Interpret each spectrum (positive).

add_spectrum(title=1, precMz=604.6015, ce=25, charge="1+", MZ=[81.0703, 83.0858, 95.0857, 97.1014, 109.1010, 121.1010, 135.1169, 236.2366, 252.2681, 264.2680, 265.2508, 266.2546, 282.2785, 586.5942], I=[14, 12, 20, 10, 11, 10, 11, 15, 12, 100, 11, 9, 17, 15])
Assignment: Lipid: Cer 18:1;O2/22:0 (C40H79NO3, [M+H-H2O]+). RT 889 s.
Annotated peaks: 81.0703 C6H9+; 83.0858 C6H11+; 95.0857 C7H11+; 97.1014 C7H13+; 109.1010 C8H13+; 121.1010 C9H13+; 135.1169 C10H15+; 236.2366 C16H30N+; 252.2681 C17H34N+; 264.2680 C18H34N+; 282.2785 C18H36NO+; 586.5942 C40H76NO+ (loss of H2O)

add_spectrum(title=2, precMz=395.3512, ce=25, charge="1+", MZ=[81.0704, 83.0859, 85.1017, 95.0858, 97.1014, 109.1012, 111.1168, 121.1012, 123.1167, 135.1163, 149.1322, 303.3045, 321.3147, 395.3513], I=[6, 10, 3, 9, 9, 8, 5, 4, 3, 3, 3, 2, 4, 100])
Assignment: Ion formula C25H47O3+; adduct and structure open. Class: Glycerolipids. Confidence 1.00. RT 889 s.
Annotated peaks: 81.0704 C6H9+; 83.0859 C6H11+; 85.1017 C6H13+; 95.0858 C7H11+; 97.1014 C7H13+; 109.1012 C8H13+; 111.1168 C8H15+; 121.1012 C9H13+; 123.1167 C9H15+; 135.1163 C10H15+; 149.1322 C11H17+; 303.3045 C22H39+ (loss of C3H8O3); 321.3147 C22H41O+ (loss of C3H6O2); 395.3513 C25H47O3+ precursor

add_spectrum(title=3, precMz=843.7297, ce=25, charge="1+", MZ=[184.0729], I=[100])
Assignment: Ion formula C49H100N2O6P+; adduct and structure open. Confidence 0.99. RT 889 s.
Annotated peaks: 184.0729 C5H15NO4P+

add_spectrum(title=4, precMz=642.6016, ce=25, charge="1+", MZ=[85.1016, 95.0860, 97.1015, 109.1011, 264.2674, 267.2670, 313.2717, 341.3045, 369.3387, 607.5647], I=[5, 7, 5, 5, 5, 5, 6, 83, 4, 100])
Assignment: Lipid: DG 18:0_18:0 (C39H76O5, [M+NH4]+). RT 890 s.
Annotated peaks: 85.1016 C6H13+; 95.0860 C7H11+; 97.1015 C7H13+; 109.1011 C8H13+; 341.3045 C21H41O3+; 607.5647 C39H75O4+ (loss of H2O + NH3)

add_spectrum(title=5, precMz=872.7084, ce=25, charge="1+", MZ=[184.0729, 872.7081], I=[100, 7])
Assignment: C50H99NO8P+; most likely C50H98NO8P as [M+H]+. No structure assigned. Class: Glycerophospholipids. Confidence 1.00. RT 891 s.
Annotated peaks: 184.0729 C5H15NO4P+; 872.7081 C50H99NO8P+ precursor

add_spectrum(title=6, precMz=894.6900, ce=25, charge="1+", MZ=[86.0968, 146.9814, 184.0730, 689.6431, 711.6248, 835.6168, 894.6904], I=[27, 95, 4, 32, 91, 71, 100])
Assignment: [M+Na]+ of PC 42:1, C50H98NO8P. This ion alone may not settle the call. Confidence 0.93. RT 892 s.
Annotated peaks: 86.0968 C5H12N+; 146.9814 C2H5NaO4P+; 711.6248 C45H84NaO4+ (loss of C5H14NO4P); 835.6168 C47H89NaO8P+ (loss of C3H9N); 894.6904 C50H98NNaO8P+ precursor

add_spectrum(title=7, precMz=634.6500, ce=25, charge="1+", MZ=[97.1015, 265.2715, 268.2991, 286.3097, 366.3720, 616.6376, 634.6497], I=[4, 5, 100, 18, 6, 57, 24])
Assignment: C42H84NO2+; most likely C42H83NO2 as [M+H]+. No structure assigned. Confidence 0.99. RT 895 s.
Annotated peaks: 97.1015 C7H13+; 268.2991 C18H38N+; 286.3097 C18H40NO+; 616.6376 C42H82NO+ (loss of H2O); 634.6497 C42H84NO2+ precursor
Structure candidates for C42H83NO2 [M+H]+, most likely first: 0.30 N-[(2S,3R)-3-hydroxyoctadecan-2-yl]tetracos-15-enamide, CCCCCCCCC=CCCCCCCCCCCCCCC(=O)NC(C)C(O)CCCCCCCCCCCCCCC; 0.03 CCCCCCCCC=CCCCCCCCCCCCCCC(=O)NCCCCCCCCCCCCCCCCCCO (in silico); 0.67 something else

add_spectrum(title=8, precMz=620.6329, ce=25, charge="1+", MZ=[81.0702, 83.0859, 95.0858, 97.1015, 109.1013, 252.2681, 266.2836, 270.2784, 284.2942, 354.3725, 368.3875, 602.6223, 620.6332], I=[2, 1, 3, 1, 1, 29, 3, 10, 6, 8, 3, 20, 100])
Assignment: C41H82NO2+; most likely C41H83NO3 as [M+H-H2O]+. No structure assigned. Class: Sphingolipids. Confidence 0.99. RT 900 s.
Annotated peaks: 81.0702 C6H9+; 83.0859 C6H11+; 95.0858 C7H11+; 97.1015 C7H13+; 109.1013 C8H13+; 252.2681 C17H34N+; 266.2836 C18H36N+; 270.2784 C17H36NO+; 284.2942 C18H38NO+; 354.3725 C23H48NO+; 602.6223 C41H80NO+ (loss of H2O); 620.6332 C41H82NO2+ precursor

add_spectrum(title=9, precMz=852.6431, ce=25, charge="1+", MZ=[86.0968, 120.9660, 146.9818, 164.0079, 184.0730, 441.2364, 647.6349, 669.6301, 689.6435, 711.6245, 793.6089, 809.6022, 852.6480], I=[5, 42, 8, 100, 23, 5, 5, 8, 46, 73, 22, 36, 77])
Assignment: Ion formula C47H92NNaO8P+; adduct and structure open. Class: Glycerophospholipids. Confidence 0.93. RT 900 s.
Annotated peaks: 86.0968 C5H12N+; 146.9818 C2H5NaO4P+; 164.0079 C2H8NNaO4P+; 647.6349 C43H83O3+; 669.6301 C42H86O3P+ (loss of C5H6NNaO5); 711.6245 C45H84NaO4+ (loss of C2H8NO4P); 809.6022 C45H87NaO8P+ (loss of C2H5N); 852.6480 C47H92NNaO8P+ precursor

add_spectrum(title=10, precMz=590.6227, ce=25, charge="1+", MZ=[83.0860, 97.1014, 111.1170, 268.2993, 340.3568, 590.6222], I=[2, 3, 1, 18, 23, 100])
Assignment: Ion formula C40H80NO+; adduct and structure open. Confidence 0.98. RT 901 s.
Annotated peaks: 83.0860 C6H11+; 97.1014 C7H13+; 111.1170 C8H15+; 268.2993 C18H38N+; 340.3568 C22H46NO+; 590.6222 C40H80NO+ precursor

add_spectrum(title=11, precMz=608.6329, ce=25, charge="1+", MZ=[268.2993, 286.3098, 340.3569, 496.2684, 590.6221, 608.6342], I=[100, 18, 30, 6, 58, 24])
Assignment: C40H82NO2+; most likely C40H81NO2 as [M+H]+. No structure assigned. Class: Fatty Acyls. Confidence 0.99. RT 904 s.
Annotated peaks: 268.2993 C18H38N+; 286.3098 C18H40NO+; 340.3569 C22H46NO+; 590.6221 C40H80NO+ (loss of H2O); 608.6342 C40H82NO2+ precursor
Structure candidates for C40H81NO2 [M+H]+, most likely first: 0.30 N-[(2S,3R)-3-hydroxyoctadecan-2-yl]docosanamide, CCCCCCCCCCCCCCCCCCCCCC(=O)NC(C)C(O)CCCCCCCCCCCCCCC; 0.05 CCCCCCCCCCCCCCCCCCCCCC(=O)NC(CO)CCCCCCCCCCCCCCCC (in silico); 0.65 something else

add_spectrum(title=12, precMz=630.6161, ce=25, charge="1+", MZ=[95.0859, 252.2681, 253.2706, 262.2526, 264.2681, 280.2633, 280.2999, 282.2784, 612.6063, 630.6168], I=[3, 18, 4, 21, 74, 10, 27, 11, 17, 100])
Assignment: C42H80NO2+; most likely C42H81NO3 as [M+H-H2O]+. No structure assigned. Class: Sphingolipids. Confidence 0.96. RT 904 s.
Annotated peaks: 95.0859 C7H11+; 252.2681 C17H34N+; 262.2526 C18H32N+; 264.2681 C18H34N+; 280.2633 C18H34NO+; 280.2999 C19H38N+; 282.2784 C18H36NO+; 630.6168 C42H80NO2+ precursor

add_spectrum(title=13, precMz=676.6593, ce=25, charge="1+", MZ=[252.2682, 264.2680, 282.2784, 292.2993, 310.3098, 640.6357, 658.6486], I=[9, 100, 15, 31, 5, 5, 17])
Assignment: ceramide; Cer 44:2;O2; C44H85NO3; [M+H]+. RT 905 s.
Annotated peaks: 252.2682 C17H34N+; 264.2680 C18H34N+; 282.2784 C18H36NO+; 292.2993 C20H38N+; 310.3098 C20H40NO+; 658.6486 C44H84NO2+ (loss of H2O)

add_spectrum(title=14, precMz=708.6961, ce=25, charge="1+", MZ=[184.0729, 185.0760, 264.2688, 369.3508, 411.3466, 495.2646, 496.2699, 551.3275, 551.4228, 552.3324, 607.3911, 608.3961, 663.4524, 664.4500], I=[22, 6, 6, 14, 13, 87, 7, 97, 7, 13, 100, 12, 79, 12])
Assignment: Unassigned. RT 906 s.

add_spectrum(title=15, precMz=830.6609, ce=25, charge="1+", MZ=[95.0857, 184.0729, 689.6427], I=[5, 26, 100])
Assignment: Ion formula C47H93NO8P+; adduct and structure open. Class: Glycerophospholipids. Confidence 0.99. RT 907 s.
Annotated peaks: 95.0857 C7H11+; 184.0729 C5H15NO4P+; 689.6427 C45H85O4+ (loss of C2H8NO4P)

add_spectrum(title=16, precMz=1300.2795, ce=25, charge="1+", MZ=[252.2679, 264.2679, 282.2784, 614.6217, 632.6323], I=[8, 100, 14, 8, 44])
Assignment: Ion formula C84H167N2O6+; adduct and structure open. Class: Sphingolipids. Confidence 0.96. RT 908 s.
Annotated peaks: 252.2679 C17H34N+; 264.2679 C18H34N+

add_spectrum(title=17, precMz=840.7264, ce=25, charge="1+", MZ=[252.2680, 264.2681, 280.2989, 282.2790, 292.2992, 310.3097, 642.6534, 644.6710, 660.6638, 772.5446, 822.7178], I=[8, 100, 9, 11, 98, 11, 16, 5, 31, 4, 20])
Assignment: Lipid: HexCer 44:1;O2 (C50H97NO8, [M+H]+). RT 908 s.
Annotated peaks: 252.2680 C17H34N+; 264.2681 C18H34N+; 282.2790 C18H36NO+; 292.2992 C20H38N+; 310.3097 C20H40NO+; 642.6534 C44H84NO+ (loss of C6H14O7); 644.6710 C44H86NO+ (loss of C6H12O7); 660.6638 C44H86NO2+ (loss of C6H12O6); 822.7178 C50H96NO7+ (loss of H2O)

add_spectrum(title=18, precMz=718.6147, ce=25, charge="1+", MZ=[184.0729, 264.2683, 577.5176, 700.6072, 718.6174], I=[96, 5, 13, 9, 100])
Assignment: Not annotated. RT 909 s.

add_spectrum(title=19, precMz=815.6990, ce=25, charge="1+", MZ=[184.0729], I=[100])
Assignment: C47H96N2O6P+; most likely C47H95N2O6P as [M+H]+. No structure assigned. Class: Sphingolipids. Confidence 0.95. RT 909 s.
Annotated peaks: 184.0729 C5H15NO4P+

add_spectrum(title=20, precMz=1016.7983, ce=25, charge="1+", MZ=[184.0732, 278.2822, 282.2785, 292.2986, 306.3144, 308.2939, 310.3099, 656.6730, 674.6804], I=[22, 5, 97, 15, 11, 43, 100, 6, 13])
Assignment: Unknown. RT 910 s.

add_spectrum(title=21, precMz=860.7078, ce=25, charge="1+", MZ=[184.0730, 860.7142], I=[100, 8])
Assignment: Level 3: PC 41:0 | C49H98NO8P | [M+H]+. RT 912 s.
Annotated peaks: 184.0730 C5H15NO4P+; 860.7142 C49H99NO8P+ precursor

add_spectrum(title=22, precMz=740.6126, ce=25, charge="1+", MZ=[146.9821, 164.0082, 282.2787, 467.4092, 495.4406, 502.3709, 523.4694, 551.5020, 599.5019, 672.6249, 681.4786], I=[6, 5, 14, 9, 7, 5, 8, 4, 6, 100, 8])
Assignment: No confident match or formula. RT 913 s.

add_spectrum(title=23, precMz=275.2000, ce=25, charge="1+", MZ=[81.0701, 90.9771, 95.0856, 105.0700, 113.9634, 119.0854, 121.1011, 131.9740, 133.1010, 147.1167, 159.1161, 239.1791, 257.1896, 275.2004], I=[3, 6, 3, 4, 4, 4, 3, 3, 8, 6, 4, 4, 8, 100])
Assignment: Ion formula C18H27O2+; adduct and structure open. Confidence 0.97. RT 914 s.
Annotated peaks: 81.0701 C6H9+ (loss of C12H18O2); 95.0856 C7H11+ (loss of C11H16O2); 105.0700 C8H9+ (loss of C10H18O2); 119.0854 C9H11+ (loss of C9H16O2); 121.1011 C9H13+ (loss of C9H14O2); 133.1010 C10H13+ (loss of C8H14O2); 147.1167 C11H15+ (loss of C7H12O2); 159.1161 C12H15+ (loss of C6H12O2); 239.1791 C18H23+ (loss of 2 H2O); 257.1896 C18H25O+ (loss of H2O); 275.2004 C18H27O2+ precursor

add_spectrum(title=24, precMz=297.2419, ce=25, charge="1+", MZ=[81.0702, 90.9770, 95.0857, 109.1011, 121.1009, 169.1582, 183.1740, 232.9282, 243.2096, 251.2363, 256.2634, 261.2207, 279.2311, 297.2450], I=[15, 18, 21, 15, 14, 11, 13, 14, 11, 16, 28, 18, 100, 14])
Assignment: Ion formula C18H33O3+; adduct and structure open. Confidence 0.99. RT 916 s.
Annotated peaks: 81.0702 C6H9+; 95.0857 C7H11+; 109.1011 C8H13+ (loss of C10H20O3); 121.1009 C9H13+ (loss of C9H20O3); 169.1582 C11H21O+ (loss of C7H12O2); 183.1740 C12H23O+ (loss of C6H10O2); 251.2363 C17H31O+ (loss of CH2O2); 261.2207 C18H29O+ (loss of 2 H2O); 279.2311 C18H31O2+ (loss of H2O); 297.2450 C18H33O3+ precursor

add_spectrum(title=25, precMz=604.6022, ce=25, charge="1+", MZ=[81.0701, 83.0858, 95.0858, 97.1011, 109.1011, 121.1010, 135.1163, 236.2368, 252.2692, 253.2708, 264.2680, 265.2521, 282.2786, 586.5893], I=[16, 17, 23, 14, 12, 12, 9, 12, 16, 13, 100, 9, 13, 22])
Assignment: ceramide; Cer 18:1;O2/22:0; C40H79NO3; [M+H-H2O]+. Double-bond positions are not determined. RT 917 s.
Annotated peaks: 81.0701 C6H9+; 83.0858 C6H11+; 95.0858 C7H11+; 97.1011 C7H13+; 109.1011 C8H13+; 121.1010 C9H13+; 135.1163 C10H15+; 236.2368 C16H30N+; 252.2692 C17H34N+; 264.2680 C18H34N+; 265.2521 C18H33O+; 282.2786 C18H36NO+

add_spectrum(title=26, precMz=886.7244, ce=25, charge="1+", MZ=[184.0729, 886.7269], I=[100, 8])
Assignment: [M+H]+ of PC 43:1, C51H100NO8P. Confidence 0.93. RT 918 s.
Annotated peaks: 184.0729 C5H15NO4P+; 886.7269 C51H101NO8P+ precursor

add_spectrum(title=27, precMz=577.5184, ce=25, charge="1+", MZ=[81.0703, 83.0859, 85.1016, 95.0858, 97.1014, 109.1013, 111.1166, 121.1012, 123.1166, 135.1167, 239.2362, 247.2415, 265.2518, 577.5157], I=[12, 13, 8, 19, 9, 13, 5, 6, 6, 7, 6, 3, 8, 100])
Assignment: Unassigned. RT 920 s.

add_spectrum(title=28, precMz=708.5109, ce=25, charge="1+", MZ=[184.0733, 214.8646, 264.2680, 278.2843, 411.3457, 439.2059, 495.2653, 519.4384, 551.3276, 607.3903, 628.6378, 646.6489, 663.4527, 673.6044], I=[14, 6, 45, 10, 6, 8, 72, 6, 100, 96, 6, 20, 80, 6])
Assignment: No annotation. RT 921 s.

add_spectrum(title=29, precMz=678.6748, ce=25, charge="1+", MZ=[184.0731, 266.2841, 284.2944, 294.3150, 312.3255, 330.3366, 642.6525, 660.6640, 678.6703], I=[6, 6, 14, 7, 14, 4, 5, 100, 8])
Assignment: C44H88NO3+; most likely C44H87NO3 as [M+H]+. No structure assigned. Class: Sphingolipids. Confidence 0.99. RT 922 s.
Annotated peaks: 266.2841 C18H36N+; 284.2944 C18H38NO+; 294.3150 C20H40N+; 312.3255 C20H42NO+; 330.3366 C20H44NO2+; 660.6640 C44H86NO2+ (loss of H2O); 678.6703 C44H88NO3+ precursor

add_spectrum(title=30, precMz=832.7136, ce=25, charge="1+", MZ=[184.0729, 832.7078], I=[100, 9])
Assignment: [M+H]+ of PC O-40:0, C48H98NO7P. Confidence 0.99. RT 925 s.
Annotated peaks: 184.0729 C5H15NO4P+; 832.7078 C48H99NO7P+ precursor

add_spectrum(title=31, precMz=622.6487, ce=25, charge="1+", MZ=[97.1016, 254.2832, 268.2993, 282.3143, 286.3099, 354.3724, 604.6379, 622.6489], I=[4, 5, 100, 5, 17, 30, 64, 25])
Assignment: C41H84NO2+; most likely C41H83NO2 as [M+H]+. No structure assigned. Class: Fatty Acyls. Confidence 0.99. RT 925 s.
Annotated peaks: 97.1016 C7H13+; 268.2993 C18H38N+; 286.3099 C18H40NO+; 354.3724 C23H48NO+; 604.6379 C41H82NO+ (loss of H2O); 622.6489 C41H84NO2+ precursor
Structure candidates for C41H83NO2 [M+H]+, most likely first: 0.19 CCCCCCCCCCCCCCCCCCCCCCC(=O)NC(C)C(O)CCCCCCCCCCCCCCC (in silico); 0.81 something else

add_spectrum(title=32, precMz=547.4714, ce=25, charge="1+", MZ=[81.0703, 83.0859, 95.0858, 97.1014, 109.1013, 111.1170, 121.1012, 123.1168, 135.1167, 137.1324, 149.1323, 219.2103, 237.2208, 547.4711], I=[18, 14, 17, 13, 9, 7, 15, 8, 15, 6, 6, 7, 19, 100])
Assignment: Ion formula C35H63O4+; adduct and structure open. Class: Glycerolipids. Confidence 0.99. RT 926 s.
Annotated peaks: 81.0703 C6H9+; 83.0859 C6H11+; 95.0858 C7H11+; 97.1014 C7H13+; 109.1013 C8H13+; 111.1170 C8H15+; 121.1012 C9H13+; 123.1168 C9H15+; 135.1167 C10H15+; 137.1324 C10H17+; 149.1323 C11H17+; 219.2103 C16H27+; 237.2208 C16H29O+; 547.4711 C35H63O4+ precursor

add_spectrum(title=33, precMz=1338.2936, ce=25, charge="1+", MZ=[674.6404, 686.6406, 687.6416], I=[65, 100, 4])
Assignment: Unassigned. RT 927 s.

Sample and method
Sample origin: Homo sapiens
Acquired on: ABI Sciex 6600 TripleTOF
Genotype: wild type
Strain: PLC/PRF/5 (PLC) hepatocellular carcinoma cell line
Material: Cultured cells
Run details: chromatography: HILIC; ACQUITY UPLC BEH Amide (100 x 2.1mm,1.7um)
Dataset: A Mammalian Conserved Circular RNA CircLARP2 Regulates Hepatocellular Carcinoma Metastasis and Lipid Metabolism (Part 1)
